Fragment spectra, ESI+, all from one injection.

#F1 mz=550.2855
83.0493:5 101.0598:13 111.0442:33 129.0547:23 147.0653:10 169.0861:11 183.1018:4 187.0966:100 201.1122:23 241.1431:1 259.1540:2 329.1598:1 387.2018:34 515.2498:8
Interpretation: Likely formula C25H40O12 ([M+NH4]+, ion C25H44NO12+). Estimated probability 0.97. RT 8.4 min.
Fragment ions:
  83.0493: C5H7O+
  101.0598: C5H9O2+
  111.0442: C6H7O2+
  129.0547: C6H9O3+
  147.0653: C6H11O4+
  169.0861: C9H13O3+
  183.1018: C10H15O3+
  187.0966: C9H15O4+
  201.1122: C10H17O4+
  387.2018: C19H31O8+
  515.2498: C25H39O11+

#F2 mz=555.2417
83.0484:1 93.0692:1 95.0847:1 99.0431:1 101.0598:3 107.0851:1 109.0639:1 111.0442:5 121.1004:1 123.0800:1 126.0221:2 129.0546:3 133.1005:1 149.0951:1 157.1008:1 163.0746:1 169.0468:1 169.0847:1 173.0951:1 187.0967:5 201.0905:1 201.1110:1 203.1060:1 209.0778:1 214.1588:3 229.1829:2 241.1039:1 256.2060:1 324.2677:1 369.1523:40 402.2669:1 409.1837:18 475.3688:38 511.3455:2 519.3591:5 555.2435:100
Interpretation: Likely formula C25H40O12 ([M+Na]+, ion C25H40NaO12+). Class: Carboxylic acids and derivatives. Estimated probability 0.96. RT 8.4 min.
Fragment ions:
  101.0598: C5H9O2+
  111.0442: C6H7O2+
  129.0546: C6H9O3+
  187.0967: C9H15O4+
  369.1523: C16H26NaO8+
  409.1837: C19H30NaO8+
  555.2435: C25H40NaO12+ precursor

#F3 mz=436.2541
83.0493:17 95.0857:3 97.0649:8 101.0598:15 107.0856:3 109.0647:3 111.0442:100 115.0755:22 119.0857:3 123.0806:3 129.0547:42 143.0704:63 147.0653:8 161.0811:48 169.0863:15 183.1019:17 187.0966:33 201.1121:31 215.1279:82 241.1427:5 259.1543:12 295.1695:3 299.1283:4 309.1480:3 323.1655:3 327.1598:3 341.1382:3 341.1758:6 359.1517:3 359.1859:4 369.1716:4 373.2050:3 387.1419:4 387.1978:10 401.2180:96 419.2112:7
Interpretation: Likely formula C20H34O9 ([M+NH4]+, ion C20H38NO9+). Estimated probability 1.00. RT 8.4 min.
Fragment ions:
  83.0493: C5H7O+
  97.0649: C6H9O+
  101.0598: C5H9O2+
  111.0442: C6H7O2+
  115.0755: C6H11O2+
  129.0547: C6H9O3+
  143.0704: C7H11O3+
  147.0653: C6H11O4+
  161.0811: C7H13O4+
  169.0863: C9H13O3+
  183.1019: C10H15O3+
  187.0966: C9H15O4+
  201.1121: C10H17O4+
  215.1279: C11H19O4+
  241.1427: C13H21O4+
  259.1543: C13H23O5+
  401.2180: C20H33O8+

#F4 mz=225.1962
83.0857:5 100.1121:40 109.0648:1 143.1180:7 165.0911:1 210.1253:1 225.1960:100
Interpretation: [M+H]+ of C13H24N2O: Dicyclohexylurea, O=C(NC1CCCCC1)NC1CCCCC1. Estimated probability 0.98. RT 8.4 min.
Candidates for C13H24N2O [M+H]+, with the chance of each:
  Dicyclohexylurea, O=C(NC1CCCCC1)NC1CCCCC1, p=0.98
  other, p=0.02
Fragment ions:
  83.0857: C6H11+
  100.1121: C6H14N+
  143.1180: C7H15N2O+
  225.1960: C13H25N2O+ precursor

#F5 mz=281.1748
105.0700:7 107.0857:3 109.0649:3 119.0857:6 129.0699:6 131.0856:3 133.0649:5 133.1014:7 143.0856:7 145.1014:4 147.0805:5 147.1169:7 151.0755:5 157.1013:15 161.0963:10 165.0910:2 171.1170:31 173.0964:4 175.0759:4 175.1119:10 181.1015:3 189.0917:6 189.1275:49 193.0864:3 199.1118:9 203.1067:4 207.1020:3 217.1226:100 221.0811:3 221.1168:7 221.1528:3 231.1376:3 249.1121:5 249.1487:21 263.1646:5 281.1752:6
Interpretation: Likely formula C16H24O4 ([M+H]+, ion C16H25O4+). Estimated probability 0.97. RT 8.4 min.
Fragment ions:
  105.0700: C8H9+
  119.0857: C9H11+
  129.0699: C10H9+
  133.0649: C9H9O+
  133.1014: C10H13+
  143.0856: C11H11+
  147.0805: C10H11O+
  147.1169: C11H15+
  151.0755: C9H11O2+
  161.0963: C11H13O+
  171.1170: C13H15+
  175.1119: C12H15O+
  189.1275: C13H17O+
  199.1118: C14H15O+
  217.1226: C14H17O2+
  221.1168: C13H17O3+
  249.1487: C15H21O3+
  263.1646: C16H23O3+
  281.1752: C16H25O4+ precursor

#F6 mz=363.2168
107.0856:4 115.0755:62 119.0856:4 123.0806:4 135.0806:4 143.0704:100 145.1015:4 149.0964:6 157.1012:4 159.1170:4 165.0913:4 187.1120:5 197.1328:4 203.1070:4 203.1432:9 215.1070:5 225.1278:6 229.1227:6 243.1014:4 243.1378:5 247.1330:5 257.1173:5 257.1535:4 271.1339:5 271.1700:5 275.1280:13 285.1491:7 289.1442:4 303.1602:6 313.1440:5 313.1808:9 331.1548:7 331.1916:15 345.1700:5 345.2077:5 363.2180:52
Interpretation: The ion is C21H31O5+. Estimated probability 1.00. RT 8.4 min.
Fragment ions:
  107.0856: C8H11+
  115.0755: C6H11O2+
  135.0806: C9H11O+
  143.0704: C7H11O3+
  145.1015: C11H13+
  149.0964: C10H13O+
  187.1120: C13H15O+
  203.1432: C14H19O+
  215.1070: C14H15O2+
  229.1227: C15H17O2+
  243.1378: C16H19O2+
  247.1330: C15H19O3+
  257.1535: C17H21O2+
  271.1700: C18H23O2+
  275.1280: C16H19O4+
  285.1491: C18H21O3+
  303.1602: C18H23O4+
  313.1808: C20H25O3+
  331.1916: C20H27O4+
  363.2180: C21H31O5+ precursor

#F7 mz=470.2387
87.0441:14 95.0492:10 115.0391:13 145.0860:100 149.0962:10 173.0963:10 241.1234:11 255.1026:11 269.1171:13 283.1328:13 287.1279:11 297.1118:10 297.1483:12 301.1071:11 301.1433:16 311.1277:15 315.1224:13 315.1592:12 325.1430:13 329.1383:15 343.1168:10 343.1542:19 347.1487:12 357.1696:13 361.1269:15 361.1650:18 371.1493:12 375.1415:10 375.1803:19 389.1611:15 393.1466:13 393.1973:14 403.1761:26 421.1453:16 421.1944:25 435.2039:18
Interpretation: Likely formula C23H32O9 ([M+NH4]+, ion C23H36NO9+). Estimated probability 0.98. RT 8.4 min.
Fragment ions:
  87.0441: C4H7O2+
  95.0492: C6H7O+
  115.0391: C5H7O3+
  145.0860: C7H13O3+
  149.0962: C10H13O+
  173.0963: C12H13O+
  241.1234: C16H17O2+
  255.1026: C16H15O3+
  325.1430: C20H21O4+
  343.1542: C20H23O5+
  357.1696: C21H25O5+
  361.1650: C20H25O6+
  371.1493: C21H23O6+
  375.1803: C21H27O6+
  403.1761: C22H27O7+

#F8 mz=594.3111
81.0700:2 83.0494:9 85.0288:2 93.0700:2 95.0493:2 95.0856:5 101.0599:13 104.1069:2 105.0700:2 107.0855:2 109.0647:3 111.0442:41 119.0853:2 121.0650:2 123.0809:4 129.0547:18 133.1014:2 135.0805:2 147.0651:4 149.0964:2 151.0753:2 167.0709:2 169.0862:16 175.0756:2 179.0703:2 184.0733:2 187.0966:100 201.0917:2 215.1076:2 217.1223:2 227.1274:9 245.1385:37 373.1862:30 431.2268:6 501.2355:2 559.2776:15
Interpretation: Likely formula C27H44O13 ([M+NH4]+, ion C27H48NO13+). Estimated probability 0.97. RT 8.5 min.
Fragment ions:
  83.0494: C5H7O+
  95.0856: C7H11+
  101.0599: C5H9O2+
  111.0442: C6H7O2+
  129.0547: C6H9O3+
  147.0651: C6H11O4+
  169.0862: C9H13O3+
  187.0966: C9H15O4+
  227.1274: C12H19O4+
  245.1385: C12H21O5+
  373.1862: C18H29O8+
  431.2268: C21H35O9+

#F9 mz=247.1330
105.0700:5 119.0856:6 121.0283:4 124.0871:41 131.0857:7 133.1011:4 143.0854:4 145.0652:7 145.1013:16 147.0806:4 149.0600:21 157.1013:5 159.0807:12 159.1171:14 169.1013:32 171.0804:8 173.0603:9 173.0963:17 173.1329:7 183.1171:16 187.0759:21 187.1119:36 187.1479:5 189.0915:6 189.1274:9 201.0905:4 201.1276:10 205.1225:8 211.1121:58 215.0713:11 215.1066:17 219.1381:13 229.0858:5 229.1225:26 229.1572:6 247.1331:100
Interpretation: The ion is C15H19O3+. Estimated probability 1.00. RT 8.5 min.
Fragment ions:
  105.0700: C8H9+
  119.0856: C9H11+
  121.0283: C7H5O2+
  131.0857: C10H11+
  133.1011: C10H13+
  143.0854: C11H11+
  145.0652: C10H9O+
  145.1013: C11H13+
  147.0806: C10H11O+
  149.0600: C9H9O2+
  157.1013: C12H13+
  159.0807: C11H11O+
  159.1171: C12H15+
  169.1013: C13H13+
  171.0804: C12H11O+
  173.0603: C11H9O2+
  173.0963: C12H13O+
  173.1329: C13H17+
  183.1171: C14H15+
  187.0759: C12H11O2+
  187.1119: C13H15O+
  189.0915: C12H13O2+
  189.1274: C13H17O+
  201.0905: C13H13O2+
  201.1276: C14H17O+
  205.1225: C13H17O2+
  211.1121: C15H15O+
  215.1066: C14H15O2+
  219.1381: C14H19O2+
  229.1225: C15H17O2+
  247.1331: C15H19O3+ precursor

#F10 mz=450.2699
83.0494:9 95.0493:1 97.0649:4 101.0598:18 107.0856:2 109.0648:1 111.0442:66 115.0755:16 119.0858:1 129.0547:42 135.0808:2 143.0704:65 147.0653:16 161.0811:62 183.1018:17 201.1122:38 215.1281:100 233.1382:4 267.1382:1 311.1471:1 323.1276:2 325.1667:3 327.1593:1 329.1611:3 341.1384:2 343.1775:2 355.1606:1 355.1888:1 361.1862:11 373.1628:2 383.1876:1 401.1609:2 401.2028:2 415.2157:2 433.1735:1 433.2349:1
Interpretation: Likely formula C21H36O9 ([M+NH4]+, ion C21H40NO9+). Estimated probability 0.98. RT 8.6 min.
Fragment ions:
  83.0494: C5H7O+
  97.0649: C6H9O+
  101.0598: C5H9O2+
  111.0442: C6H7O2+
  115.0755: C6H11O2+
  129.0547: C6H9O3+
  143.0704: C7H11O3+
  147.0653: C6H11O4+
  161.0811: C7H13O4+
  183.1018: C10H15O3+
  201.1122: C10H17O4+
  215.1281: C11H19O4+
  233.1382: C11H21O5+
  361.1862: C17H29O8+

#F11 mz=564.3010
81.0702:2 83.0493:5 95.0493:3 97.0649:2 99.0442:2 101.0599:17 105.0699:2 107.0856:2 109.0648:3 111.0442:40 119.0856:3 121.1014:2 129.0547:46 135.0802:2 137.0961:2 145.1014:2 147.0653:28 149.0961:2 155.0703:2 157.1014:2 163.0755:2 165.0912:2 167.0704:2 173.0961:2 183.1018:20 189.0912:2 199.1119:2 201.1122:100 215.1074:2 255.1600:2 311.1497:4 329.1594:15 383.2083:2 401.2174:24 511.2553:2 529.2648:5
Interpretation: Likely formula C26H42O12 ([M+NH4]+, ion C26H46NO12+). Estimated probability 0.97. RT 8.6 min.
Candidates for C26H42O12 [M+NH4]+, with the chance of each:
  O=C(O)CCCCC(=O)OCCCCOC(=O)CCCCC(=O)OCCCCOC(=O)CCCCC(=O)O (in silico), p=0.18
  other, p=0.82
Fragment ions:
  83.0493: C5H7O+
  101.0599: C5H9O2+
  111.0442: C6H7O2+
  129.0547: C6H9O3+
  147.0653: C6H11O4+
  183.1018: C10H15O3+
  201.1122: C10H17O4+
  329.1594: C16H25O7+
  401.2174: C20H33O8+
  529.2648: C26H41O11+

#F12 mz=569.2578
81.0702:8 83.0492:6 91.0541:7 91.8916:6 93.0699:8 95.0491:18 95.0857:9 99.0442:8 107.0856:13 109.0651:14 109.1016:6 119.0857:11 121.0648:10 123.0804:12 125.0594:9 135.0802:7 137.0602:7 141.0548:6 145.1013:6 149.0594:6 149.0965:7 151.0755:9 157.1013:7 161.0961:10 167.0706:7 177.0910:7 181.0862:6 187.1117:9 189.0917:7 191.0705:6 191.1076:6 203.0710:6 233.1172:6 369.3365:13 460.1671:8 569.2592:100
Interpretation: Likely formula C26H42O12 ([M+Na]+, ion C26H42NaO12+). Another ion of the same compound would help confirm this. Estimated probability 0.90. RT 8.6 min.
Fragment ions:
  81.0702: C6H9+
  83.0492: C5H7O+
  91.0541: C7H7+
  93.0699: C7H9+
  95.0491: C6H7O+
  95.0857: C7H11+
  99.0442: C5H7O2+
  107.0856: C8H11+
  109.0651: C7H9O+
  109.1016: C8H13+
  119.0857: C9H11+
  121.0648: C8H9O+
  123.0804: C8H11O+
  125.0594: C7H9O2+
  135.0802: C9H11O+
  137.0602: C8H9O2+
  141.0548: C7H9O3+
  145.1013: C11H13+
  149.0594: C9H9O2+
  149.0965: C10H13O+
  151.0755: C9H11O2+
  157.1013: C12H13+
  161.0961: C11H13O+
  167.0706: C9H11O3+
  177.0910: C11H13O2+
  181.0862: C10H13O3+
  187.1117: C13H15O+
  189.0917: C12H13O2+
  191.0705: C11H11O3+
  191.1076: C12H15O2+
  203.0710: C12H11O3+
  233.1172: C14H17O3+
  569.2592: C26H42NaO12+ precursor

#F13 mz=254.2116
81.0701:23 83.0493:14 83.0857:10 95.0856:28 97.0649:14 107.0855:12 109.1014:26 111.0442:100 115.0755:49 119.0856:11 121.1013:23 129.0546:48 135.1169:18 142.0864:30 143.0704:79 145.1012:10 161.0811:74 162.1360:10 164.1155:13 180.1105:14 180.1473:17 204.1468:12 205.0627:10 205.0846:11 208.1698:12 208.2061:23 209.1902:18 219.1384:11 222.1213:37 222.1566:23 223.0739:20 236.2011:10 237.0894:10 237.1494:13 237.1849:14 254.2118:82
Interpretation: The ion is C15H28NO2+. Estimated probability 0.92. RT 8.6 min.
Fragment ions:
  81.0701: C6H9+
  83.0493: C5H7O+
  83.0857: C6H11+
  95.0856: C7H11+
  97.0649: C6H9O+
  107.0855: C8H11+
  109.1014: C8H13+
  111.0442: C6H7O2+
  115.0755: C6H11O2+
  119.0856: C9H11+
  121.1013: C9H13+
  135.1169: C10H15+
  208.1698: C13H22NO+
  208.2061: C14H26N+
  209.1902: C14H25O+
  236.2011: C15H26NO+
  237.1849: C15H25O2+
  254.2118: C15H28NO2+ precursor

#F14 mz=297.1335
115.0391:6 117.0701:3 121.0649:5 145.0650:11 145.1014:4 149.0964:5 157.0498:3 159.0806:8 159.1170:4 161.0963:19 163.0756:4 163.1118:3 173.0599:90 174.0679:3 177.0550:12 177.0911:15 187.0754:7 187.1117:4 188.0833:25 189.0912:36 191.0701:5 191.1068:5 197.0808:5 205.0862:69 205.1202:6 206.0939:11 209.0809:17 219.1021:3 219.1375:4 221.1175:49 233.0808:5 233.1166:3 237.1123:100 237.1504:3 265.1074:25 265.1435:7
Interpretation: Likely formula C15H20O6 ([M+H]+, ion C15H21O6+). Estimated probability 0.90. RT 8.7 min.
Fragment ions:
  115.0391: C5H7O3+
  121.0649: C8H9O+
  145.0650: C10H9O+
  149.0964: C10H13O+
  159.0806: C11H11O+
  159.1170: C12H15+
  161.0963: C11H13O+
  177.0550: C10H9O3+
  177.0911: C11H13O2+
  187.0754: C12H11O2+
  187.1117: C13H15O+
  188.0833: C12H12O2+•
  189.0912: C12H13O2+
  191.0701: C11H11O3+
  191.1068: C12H15O2+
  197.0808: C10H13O4+
  205.0862: C12H13O3+
  206.0939: C12H14O3+•
  209.0809: C11H13O4+
  221.1175: C13H17O3+
  233.0808: C13H13O4+
  237.1123: C13H17O4+
  265.1074: C14H17O5+

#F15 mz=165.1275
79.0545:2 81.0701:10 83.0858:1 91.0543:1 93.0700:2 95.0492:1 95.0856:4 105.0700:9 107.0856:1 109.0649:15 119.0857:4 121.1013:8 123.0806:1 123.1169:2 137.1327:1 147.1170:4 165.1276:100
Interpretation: The ion is C11H17O+. Estimated probability 1.00. RT 8.7 min.
Fragment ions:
  79.0545: C6H7+
  81.0701: C6H9+
  83.0858: C6H11+
  91.0543: C7H7+
  93.0700: C7H9+
  95.0856: C7H11+
  105.0700: C8H9+
  107.0856: C8H11+
  109.0649: C7H9O+
  119.0857: C9H11+
  121.1013: C9H13+
  123.0806: C8H11O+
  123.1169: C9H15+
  137.1327: C10H17+
  147.1170: C11H15+
  165.1276: C11H17O+ precursor

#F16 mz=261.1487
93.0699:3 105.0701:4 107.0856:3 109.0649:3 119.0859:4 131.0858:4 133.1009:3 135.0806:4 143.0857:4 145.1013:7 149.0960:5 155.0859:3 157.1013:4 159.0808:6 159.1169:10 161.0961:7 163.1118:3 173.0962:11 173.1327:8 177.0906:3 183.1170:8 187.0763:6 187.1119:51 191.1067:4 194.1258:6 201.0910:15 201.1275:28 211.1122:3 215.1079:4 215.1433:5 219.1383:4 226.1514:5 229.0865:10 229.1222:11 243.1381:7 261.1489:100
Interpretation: The ion is C16H21O3+. Estimated probability 1.00. RT 8.7 min.
Fragment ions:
  93.0699: C7H9+
  105.0701: C8H9+
  107.0856: C8H11+
  109.0649: C7H9O+
  119.0859: C9H11+
  131.0858: C10H11+
  133.1009: C10H13+
  135.0806: C9H11O+
  143.0857: C11H11+
  145.1013: C11H13+
  149.0960: C10H13O+
  155.0859: C12H11+
  157.1013: C12H13+
  159.0808: C11H11O+
  159.1169: C12H15+
  161.0961: C11H13O+
  163.1118: C11H15O+
  173.0962: C12H13O+
  173.1327: C13H17+
  177.0906: C11H13O2+
  183.1170: C14H15+
  187.0763: C12H11O2+
  187.1119: C13H15O+
  191.1067: C12H15O2+
  201.0910: C13H13O2+
  201.1275: C14H17O+
  211.1122: C15H15O+
  215.1433: C15H19O+
  219.1383: C14H19O2+
  229.1222: C15H17O2+
  243.1381: C16H19O2+
  261.1489: C16H21O3+ precursor

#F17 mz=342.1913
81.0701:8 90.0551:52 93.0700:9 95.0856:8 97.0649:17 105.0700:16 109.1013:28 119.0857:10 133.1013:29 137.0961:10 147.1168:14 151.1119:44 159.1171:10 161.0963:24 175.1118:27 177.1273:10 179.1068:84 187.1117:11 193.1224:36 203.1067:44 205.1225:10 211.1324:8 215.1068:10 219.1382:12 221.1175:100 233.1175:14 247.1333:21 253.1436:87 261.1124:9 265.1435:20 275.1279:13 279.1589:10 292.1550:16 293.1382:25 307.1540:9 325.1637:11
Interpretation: The ion is C17H28NO6+. Estimated probability 0.97. RT 8.7 min.
Fragment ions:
  81.0701: C6H9+
  90.0551: C3H8NO2+
  93.0700: C7H9+
  95.0856: C7H11+
  97.0649: C6H9O+
  105.0700: C8H9+
  109.1013: C8H13+
  119.0857: C9H11+
  133.1013: C10H13+
  137.0961: C9H13O+
  147.1168: C11H15+
  151.1119: C10H15O+
  159.1171: C12H15+
  161.0963: C11H13O+
  175.1118: C12H15O+
  177.1273: C12H17O+
  179.1068: C11H15O2+
  187.1117: C13H15O+
  193.1224: C12H17O2+
  205.1225: C13H17O2+
  211.1324: C12H19O3+
  215.1068: C14H15O2+
  219.1382: C14H19O2+
  221.1175: C13H17O3+
  233.1175: C14H17O3+
  247.1333: C15H19O3+
  253.1436: C14H21O4+
  261.1124: C15H17O4+
  265.1435: C15H21O4+
  275.1279: C16H19O4+
  279.1589: C16H23O4+
  292.1550: C16H22NO4+
  293.1382: C16H21O5+
  307.1540: C17H23O5+

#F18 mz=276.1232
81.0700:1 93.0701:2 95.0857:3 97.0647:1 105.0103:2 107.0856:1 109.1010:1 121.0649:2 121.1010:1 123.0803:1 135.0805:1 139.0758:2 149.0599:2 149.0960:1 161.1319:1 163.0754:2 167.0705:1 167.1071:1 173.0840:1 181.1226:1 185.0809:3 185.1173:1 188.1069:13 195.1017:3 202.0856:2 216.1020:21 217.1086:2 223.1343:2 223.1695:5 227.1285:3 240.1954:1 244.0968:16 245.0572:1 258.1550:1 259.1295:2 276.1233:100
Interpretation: The ion is C15H18NO4+. Estimated probability 0.99. RT 8.7 min.
Fragment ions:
  81.0700: C6H9+
  93.0701: C7H9+
  95.0857: C7H11+
  97.0647: C6H9O+
  107.0856: C8H11+
  109.1010: C8H13+
  121.0649: C8H9O+
  121.1010: C9H13+
  123.0803: C8H11O+
  135.0805: C9H11O+
  139.0758: C8H11O2+
  149.0599: C9H9O2+
  149.0960: C10H13O+
  161.1319: C12H17+
  163.0754: C10H11O2+
  167.0705: C9H11O3+
  167.1071: C10H15O2+
  185.0809: C9H13O4+
  188.1069: C12H14NO+
  195.1017: C11H15O3+
  202.0856: C12H12NO2+
  216.1020: C13H14NO2+
  244.0968: C14H14NO3+
  276.1233: C15H18NO4+ precursor

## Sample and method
Source given for the study: Ocean Environmental Samples
Mass spectrometer: Q Exactive
Sample: method: Q Exactive LC-MS
Study: 220420 PlumesBlooms EnvMetabOrbi
